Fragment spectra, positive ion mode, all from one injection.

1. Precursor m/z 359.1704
strong (>30%): 197.1175 [C11H17O3+]
medium (5-30%): 85.0286 [C4H5O2+] 107.0856 [C8H11+] 121.1013 133.1013 [C10H13+] 151.1119 [C10H15O+] 161.0963 [C11H13O+] 167.1069 [C10H15O2+] 179.1069 [C11H15O2+]
weak (<5%): 79.0545 81.0701 91.0543 93.0700 95.0856 97.0286 105.0700 109.0285 109.1014 119.0857 [C9H11+] 123.1170 127.0391 137.0600 139.0755 149.0963 [C10H13O+] 151.0760 198.1493 216.1596 359.1699 [C17H27O8+ precursor]
Ion C17H27O8+, likely [M+H]+ of C17H26O8; structure open. Confidence 0.99. Retention 8.4 min.

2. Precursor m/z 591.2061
strong (>30%): 591.2057 [C27H36NaO13+ precursor]
medium (5-30%): 201.0371 [C6H10NaO6+] 203.0527 [C6H12NaO6+] 232.0709 [C11H13NaO4+•]
weak (<5%): 83.0105 84.0182 89.0597 95.0105 96.0181 106.0413 112.0133 113.0210 [C3H6NaO3+] 121.0650 [C8H9O+] 149.0597 [C9H9O2+] 157.0472 167.0316 177.0544 181.0859 185.0423 [C6H10NaO5+] 202.0604 209.0814 [C11H13O4+] 217.0475 233.0787 275.0552 299.0544 327.0507 381.1319 [C20H22NaO6+] 383.1136
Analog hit: a known compound | COc1ccc(C(OC2OC(CO)C(O)C(O)C2O)C(CO)Oc2ccc(C=CCO)cc2OC)cc1O | [M+Na]+ | delta +30.0106 | +CH2O. (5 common, 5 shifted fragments) Formula C27H36O13, [M+Na]+. The scaffold is a hypothesis. Retention 8.4 min.

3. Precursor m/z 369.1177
strong (>30%): 175.0393 [C10H7O3+] 207.0656 [C11H11O4+]
medium (5-30%): 91.0544 [C7H7+] 119.0493 [C8H7O+] 147.0443 [C9H7O2+] 350.1964 351.1088 [C17H19O8+ (H2O lost)] 351.1991
weak (<5%): 81.0337 [C5H5O+] 84.0809 85.0285 97.0286 100.1122 109.0286 127.0392 [C6H7O3+] 137.0600 157.0398 177.0548 179.0702 187.0760 231.0652 279.1703 289.1628 305.1881 307.0972 315.0850 332.1865 333.1896
Ion formula C17H21O9+; adduct and structure open. Confidence 1.00. Retention 8.4 min.

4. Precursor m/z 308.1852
strong (>30%): 308.1865 [C17H26NO4+ precursor]
medium (5-30%): 81.0701 [C6H9+] 93.0700 [C7H9+] 95.0856 [C7H11+] 105.0701 [C8H9+] 123.1170 [C9H15+] 133.0650 [C9H9O+] 161.0599 [C10H9O2+] 272.1643 [C17H22NO2+ (2 H2O lost)] 290.1228 290.1747 [C17H24NO3+ (H2O lost)]
weak (<5%): 76.0218 79.0545 [C6H7+] 91.0542 [C7H7+] 96.0891 107.0492 [C7H7O+] 107.0857 [C8H11+] 109.1015 [C8H13+] 117.0698 [C9H9+] 119.0860 [C9H11+] 121.0649 [C8H9O+] 121.1011 137.1329 [C10H17+] 149.0601 [C9H9O2+] 248.1113 266.1229 273.1485 [C17H21O3+ (H2O + NH3 lost)] 279.1586 [C16H23O4+ (CH3N lost)]
Ion formula C17H26NO4+; adduct and structure open. Confidence 0.98. Retention 8.4 min.

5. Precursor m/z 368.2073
strong (>30%): 332.1858 [C19H26NO4+ (2 H2O lost)] 350.1969 [C19H28NO5+ (H2O lost)] 368.2076 [C19H30NO6+ precursor]
medium (5-30%): 100.1122 [C6H14N+] 134.0600 [C8H8NO+] 203.0943 207.0656 [C11H11O4+] 270.1489 [C17H20NO2+ (C2H10O4 lost)] 280.1906 [C16H26NO3+ (C3H4O3 lost)] 288.1595 [C17H22NO3+ (C2H8O3 lost)]
weak (<5%): 70.0655 81.0701 84.0810 119.0492 120.0812 122.0602 [C7H8NO+] 123.0681 136.0755 147.0445 162.0551 175.0394 [C10H7O3+] 178.0863 255.0951 260.1647 [C16H22NO2+] 262.1802 [C16H24NO2+] 304.1907 [C18H26NO3+ (CH2O2 + H2O lost)] 306.1699 322.2014
Ion C19H30NO6+, likely [M+H]+ of C19H29NO6; structure open. Confidence 0.94. Retention 8.5 min.

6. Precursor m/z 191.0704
strong (>30%): 103.0543 [C8H7+ (C3H4O3 lost)] 131.0493 [C9H7O+ (C2H4O2 lost)] 131.0857 133.1013 148.0520 [C9H8O2+•] 163.0756 [C10H11O2+ (CO lost)] 173.1327 191.0702 [C11H11O3+ precursor]
medium (5-30%): 79.0545 [C6H7+] 91.0543 [C7H7+] 93.0700 [C7H9+ (C4H2O3 lost)] 95.0856 97.0649 105.0700 [C8H9+ (C3H2O3 lost)] 107.0492 [C7H7O+ (C4H4O2 lost)] 107.0856 [C8H11+ (C3O3 lost)] 117.0700 [C9H9+ (C2H2O3 lost)] 118.0414 [C8H6O+•] 119.0857 [C9H11+ (C2O3 lost)] 121.0649 [C8H9O+ (C3H2O2 lost)] 121.1012 130.0415 [C9H6O+•] 135.0805 [C9H11O+ (C2O2 lost)] 145.1013 147.1170 149.0962 149.1328 176.0471 [C10H8O3+•]
Ion formula C11H11O3+; adduct and structure open. Confidence 1.00. Retention 8.5 min.

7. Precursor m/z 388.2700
strong (>30%): 210.1492 [C12H20NO2+] 228.1597 [C12H22NO3+] 246.1702 [C12H24NO4+]
medium (5-30%): 81.0701 [C6H9+] 137.0599 [C8H9O2+] 138.0632 308.0993 370.1374 370.2606 [C20H36NO5+ (H2O lost)] 388.2725 [C20H38NO6+ precursor]
weak (<5%): 72.0447 79.0545 93.0699 95.0856 98.0602 [C5H8NO+] 107.0855 182.1545 236.0793 248.0795 250.0945 264.0748 265.0817 278.0895 280.1043 291.1954 324.0949 340.1266 358.1380
Ion C20H38NO6+, likely [M+H]+ of C20H37NO6; structure open. Confidence 0.94. Retention 8.5 min.

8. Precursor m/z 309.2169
strong (>30%): 309.2175 [C17H29N2O3+ precursor]
medium (5-30%): 137.0710 [C7H9N2O+] 138.0789 [C7H10N2O+•] 151.0868 [C8H11N2O+] 177.0549 263.1753 [C15H23N2O2+ (C2H6O lost)] 281.1859 [C15H25N2O3+ (C2H4 lost)] 291.1776 292.1905 [C17H26NO3+ (NH3 lost)]
weak (<5%): 81.0702 [C6H9+] 85.0287 [C4H5O2+] 91.0543 [C7H7+] 93.0701 [C7H9+] 95.0856 122.0601 [C7H8NO+] 135.0916 [C8H11N2+] 136.0757 [C8H10NO+] 145.0285 [C9H5O2+] 147.0448 [C9H7O2+] 164.0712 [C9H10NO2+] 190.1226 218.1178 220.1331 [C13H18NO2+ (C4H11NO lost)] 221.1654 [C13H21N2O+ (C4H8O2 lost)] 235.1809 [C14H23N2O+ (C3H6O2 lost)] 247.1530 264.1584 291.2065 [C17H27N2O2+ (H2O lost)]
Level 4: C17H28N2O3 | [M+H]+. Retention 8.5 min.

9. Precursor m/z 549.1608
strong (>30%): 295.0598 [C17H11O5+] 307.0598 [C18H11O5+] 325.0705 [C18H13O6+] 337.0707 [C19H13O6+] 349.0710 375.0866 379.0818 387.0867 [C23H15O6+] 405.0974 [C23H17O7+] 423.1080 [C23H19O8+] 451.1028 [C24H19O9+ (C2H10O4 lost)] 469.1132 [C24H21O10+ (C2H8O3 lost)] 477.1186 [C26H21O9+ (H8O4 lost)] 495.1292 [C26H23O10+ (3 H2O lost)] 513.1395 [C26H25O11+ (2 H2O lost)]
medium (5-30%): 121.0285 [C7H5O2+] 294.0524 [C17H10O5+•] 309.0754 [C18H13O5+] 321.0760 [C19H13O5+] 351.0865 [C20H15O6+] 363.0874 391.0819 409.0922 427.1028 [C22H19O9+] 429.0967 [C25H17O7+] 433.0917 [C24H17O8+] 445.1131 [C22H21O10+] 459.1076 [C26H19O8+ (H10O5 lost)]
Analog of Isoviolanthin (CC1OC(c2c(O)c(C3OC(CO)C(O)C(O)C3O)c3oc(-c4ccc(O)cc4)cc(=O)c3c2O)C(O)C(O)C1O); mass difference -30.0106, -CH2O. 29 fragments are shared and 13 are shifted. That gives C26H28O13 ([M+H]+). Treat the relationship as a lead only. Retention 8.5 min.

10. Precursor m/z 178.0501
strong (>30%): 150.0552 [C8H8NO2+ (CO lost)]
medium (5-30%): 95.0492 [C6H7O+ (C3HNO2 lost)] 122.0602 [C7H8NO+ (C2O2 lost)] 135.0316 [C7H5NO2+•] 178.0500 [C9H8NO3+ precursor]
weak (<5%): 91.0543 107.0368 108.0571 119.0493 123.0441 141.0548 146.0330
Ion C9H8NO3+, likely [M+H]+ of C9H7NO3; structure open. Confidence 0.81. Retention 8.6 min.
Possible structures for C9H7NO3 [M+H]+ (probability): 5-Methoxyisatin, COc1ccc2c(c1)C(=O)C(=O)N2 (18%); something else (82%)

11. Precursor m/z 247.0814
strong (>30%): 173.0448 [C7H9O5+ (C3H6O2 lost)]
medium (5-30%): 71.0131 [C3H3O2+] 73.0287 [C3H5O2+] 75.0080 [C2H3O3+] 89.0235 [C3H5O3+] 89.0599 [C4H9O2+] 101.0599 [C5H9O2+] 103.0392 [C4H7O3+] 117.0183 [C4H5O4+] 117.0548 [C5H9O3+] 145.0133 [C5H5O5+] 145.0498 [C6H9O4+] 201.0396 [C8H9O6+ (C2H6O lost)] 247.0793 [C10H15O7+ precursor]
weak (<5%): 72.0810 75.0444 85.0286 93.0701 105.0702 131.0855 145.1013 159.1172 173.1328 174.0527 175.0606 187.0755 200.9834 217.0867
Ion C10H15O7+, likely [M+H]+ of C10H14O7; structure open. Confidence 0.82. Retention 8.6 min.
Possible structures for C10H14O7 [M+H]+ (probability): diethyl 5-oxo-1,4-dioxane-2,3-dicarboxylate, CCOC(=O)C1OCC(=O)OC1C(=O)OCC (13%); something else (87%)

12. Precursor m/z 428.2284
strong (>30%): 90.0551 [C3H8NO2+] 118.0500 [C4H8NO3+] 224.1650 [C13H22NO2+] 410.2180 [C21H32NO7+ (H2O lost)] 428.2268 [C21H34NO8+ precursor]
medium (5-30%): 70.0655 [C4H8N+] 72.0448 [C3H6NO+] 74.0240 [C2H4NO2+] 79.0545 [C6H7+] 81.0701 [C6H9+] 82.0654 [C5H8N+] 91.0544 [C7H7+] 93.0700 [C7H9+] 95.0129 [C5H3O2+] 95.0856 [C7H11+] 105.0700 [C8H9+] 107.0491 [C7H7O+] 119.0857 [C9H11+] 173.1324 [C13H17+] 201.1280 [C14H17O+] 206.1542 [C13H20NO+] 219.1386 [C14H19O2+] 229.1225 [C15H17O2+] 232.0817 [C9H14NO6+] 247.1332 [C15H19O3+] 299.0547 411.0713
weak (<5%): 131.0861 [C10H11+]
Ion formula probably C21H34NO8+. Confidence 0.76. Retention 8.6 min.

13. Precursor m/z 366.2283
strong (>30%): 366.2274 [C20H32NO5+ precursor]
medium (5-30%): 124.0759 [C7H10NO+] 230.1542 [C15H20NO+] 248.1647 [C15H22NO2+] 276.1590 [C16H22NO3+ (C4H10O2 lost)] 322.2374 [C19H32NO3+ (CO2 lost)] 338.1963 [C18H28NO5+ (C2H4 lost)]
weak (<5%): 79.0544 81.0701 82.0653 96.0808 120.0810 [C8H10N+] 133.1010 136.0622 152.1070 [C9H14NO+] 165.0788 [C9H11NO2+•] 166.0864 178.0866 [C10H12NO2+] 190.0861 192.1021 [C11H14NO2+] 202.1589 [C14H20N+] 258.1490 276.1948 [C17H26NO2+ (C3H6O3 lost)] 294.1712 [C16H24NO4+ (C4H8O lost)] 320.1853 [C18H26NO4+ (C2H6O lost)] 320.2222 [C19H30NO3+ (CH2O2 lost)] 322.2011 [C18H28NO4+ (C2H4O lost)] 348.1842
Best formula C20H31NO5 as [M+H]+; not identified further. Retention 8.6 min.

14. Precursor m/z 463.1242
strong (>30%): 313.0704 [C17H13O6+] 343.0819 [C18H15O7+] 367.0819 [C20H15O7+ (C2H8O4 lost)]
medium (5-30%): 298.0471 324.0634 325.0706 [C18H13O6+] 328.0583 [C17H12O7+•] 338.0787 339.0870 [C19H15O6+] 353.1026 [C20H17O6+] 379.0818 [C21H15O7+ (CH8O4 lost)] 391.0820 [C22H15O7+ (H8O4 lost)] 397.0926 [C21H17O8+ (CH6O3 lost)] 409.0927 [C22H17O8+ (3 H2O lost)] 427.1030 [C22H19O9+ (2 H2O lost)] 445.1141 [C22H21O10+ (H2O lost)]
weak (<5%): 165.0181 [C8H5O4+] 296.0678 297.0767 [C17H13O5+] 300.0635 301.0705 [C16H13O6+ from *c1c(O)cc2oc(-c3ccc(O)c(OC)c3)cc(=O)c2c1O] 310.0469 311.0910 [C18H15O5+] 314.0774 327.0857 [C18H15O6+] 363.0864 [C21H15O6+] 381.0977 [C21H17O7+ (CH6O4 lost)] 463.1268 [C22H23O11+ precursor]
Putatively Isoscoparin (C22H22O11, [M+H]+): c1c(-c2cc(=O)c3c(O)c(C4OC(CO)C(O)C(O)C4O)c(O)cc3o2)ccc(O)c1OC. Retention 8.6 min.

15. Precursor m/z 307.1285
strong (>30%): 307.1285 [C15H19N2O5+ precursor]
medium (5-30%): 81.0701 [C6H9+] 85.0286 [C4H5O2+] 93.0700 [C7H9+] 95.0856 [C7H11+] 103.0391 [C4H7O3+] 107.0856 [C8H11+] 109.1013 [C8H13+] 123.1169 [C9H15+] 127.0391 [C6H7O3+] 178.0865 [C10H12NO2+] 247.1078 [C13H15N2O3+ (C2H4O2 lost)] 265.1182 [C13H17N2O4+ (C2H2O lost)] 289.1182 [C15H17N2O4+ (H2O lost)]
weak (<5%): 99.0443 [C5H7O2+] 105.0699 [C8H9+] 111.0806 [C7H11O+] 119.0857 [C9H11+] 121.1014 133.1013 [C10H13+] 135.1170 [C10H15+] 140.0710 [C7H10NO2+] 202.0866 [C12H12NO2+] 205.0978 [C11H13N2O2+] 219.1135 [C12H15N2O2+ (C3H4O3 lost)] 229.0981 [C13H13N2O2+ (C2H6O3 lost)] 230.0814 [C13H12NO3+ (C2H7NO2 lost)] 244.0970 [C14H14NO3+ (CH5NO2 lost)]
Ion formula probably C15H19N2O5+. Confidence 0.61. Retention 8.6 min.

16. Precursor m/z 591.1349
strong (>30%): 299.0548 [C16H11O6+] 327.0503 [C17H11O7+] 427.0668 [C21H15O10+]
medium (5-30%): 71.0495 [C4H7O+] 85.0286 [C4H5O2+] 313.0705 [C17H13O6+] 373.0558 [C18H13O9+] 445.0771 [C21H17O11+]
weak (<5%): 129.0548 165.0186 183.0292 275.0548 297.0391 311.0555 325.0345 325.0713 [C18H13O6+] 327.0835 329.0651 337.0707 339.0504 353.0290 353.0671 355.0826 367.0812 381.0604 383.0717 383.1200 399.0726
Ion C27H27O15+, likely [M+H]+ of C27H26O15; structure open. Confidence 0.94. Retention 8.7 min.

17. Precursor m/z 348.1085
strong (>30%): 302.1020 [C16H16NO5+ (CH2O2 lost)]
medium (5-30%): 241.0736 242.0812 [C14H12NO3+] 286.0709 [C15H12NO5+ (C2H6O2 lost)] 287.0789 330.0970 [C17H16NO6+ (H2O lost)]
weak (<5%): 84.0446 [C4H6NO+] 85.0286 103.0391 126.0553 136.0619 150.0552 199.0629 213.0788 214.0863 227.0580 258.0756 269.0683 270.0760 272.0554
Ion formula probably C17H18NO7+. Another ion of the same compound would help confirm this. Confidence 0.66. Retention 8.7 min.

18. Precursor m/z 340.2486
strong (>30%): 102.0915 [C5H12NO+]
medium (5-30%): 79.0545 [C6H7+] 81.0701 [C6H9+] 83.0858 [C6H11+] 84.0447 [C4H6NO+] 84.0810 [C5H10N+] 86.0603 [C4H8NO+] 93.0701 [C7H9+] 97.1013 [C7H13+] 107.0856 [C8H11+] 125.0964 [C8H13O+] 130.0866 [C6H12NO2+] 135.0809 [C9H11O+] 145.0286 [C9H5O2+] 146.0320 154.1228 [C9H16NO+] 177.0548 [C10H9O3+] 178.0586 191.1433 [C13H19O+] 210.1494 [C12H20NO2+] 211.1331 [C12H19O3+] 228.1602 [C12H22NO3+] 294.2060 [C17H28NO3+ (C2H6O lost)] 322.2380 [C19H32NO3+ (H2O lost)] 340.2490 [C19H34NO4+ precursor]
weak (<5%): 95.0857 [C7H11+] 184.1335 [C10H18NO2+] 313.0703
Ion formula C19H34NO4+; adduct and structure open. Confidence 0.99. Retention 8.8 min.

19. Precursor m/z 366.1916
strong (>30%): 348.1813 [C19H26NO5+ (H2O lost)] 366.1917 [C19H28NO6+ precursor]
medium (5-30%): 230.1543 [C15H20NO+] 248.1648 [C15H22NO2+]
weak (<5%): 81.0707 120.0810 [C8H10N+] 152.0720 165.0787 166.0871 178.0865 180.0652 192.1021 202.1598 206.1187 258.1497 274.1830 276.1601 [C16H22NO3+ (C3H6O3 lost)] 276.1956 294.1705 297.0761 302.1752 304.1914 306.1154 320.1858 [C18H26NO4+ (CH2O2 lost)] 325.0713 330.1702 [C19H24NO4+ (2 H2O lost)] 339.0861
Ion formula C19H28NO6+; adduct and structure open. Confidence 0.97. Retention 8.8 min.

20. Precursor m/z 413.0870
strong (>30%): 174.1127 299.0547 [C16H11O6+] 339.0873 [C19H15O6+ (C2H2O3 lost)] 395.0767 [C21H15O8+ (H2O lost)] 413.0873 [C21H17O9+ precursor]
medium (5-30%): 86.0602 87.0442 [C4H7O2+] 156.1022 165.0184 [C8H5O4+] 283.0601 [C16H11O5+] 287.0550 [C15H11O6+] 297.0752 [C17H13O5+] 311.0552 [C17H11O6+] 313.0695 [C17H13O6+] 323.0551 [C18H11O6+ (C3H6O3 lost)] 325.0703 [C18H13O6+ (C3H4O3 lost)] 327.0502 [C17H11O7+ (C4H6O2 lost)] 329.0656 [C17H13O7+ (C4H4O2 lost)] 339.0498 [C18H11O7+ (C3H6O2 lost)] 349.0713 [C20H13O6+ (CH2O2 + H2O lost)] 353.0663 [C19H13O7+ (C2H4O2 lost)] 367.0818 [C20H15O7+ (CH2O2 lost)] 369.0617 [C19H13O8+ (C2H4O lost)] 377.0663 [C21H13O7+ (2 H2O lost)] 385.0915 [C20H17O8+ (CO lost)]
weak (<5%): 88.0759 175.1164 183.0292 [C8H7O5+]
Ion formula C21H17O9+; adduct and structure open. May be an in-source fragment. Confidence 0.99. Retention 8.8 min.

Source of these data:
Study organism: Solanum lycopersicum
MS platform: Q Exactive
Method: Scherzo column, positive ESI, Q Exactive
Extract: methanol-water (1:1)
Project: Tomato Endophyte Positive Mode
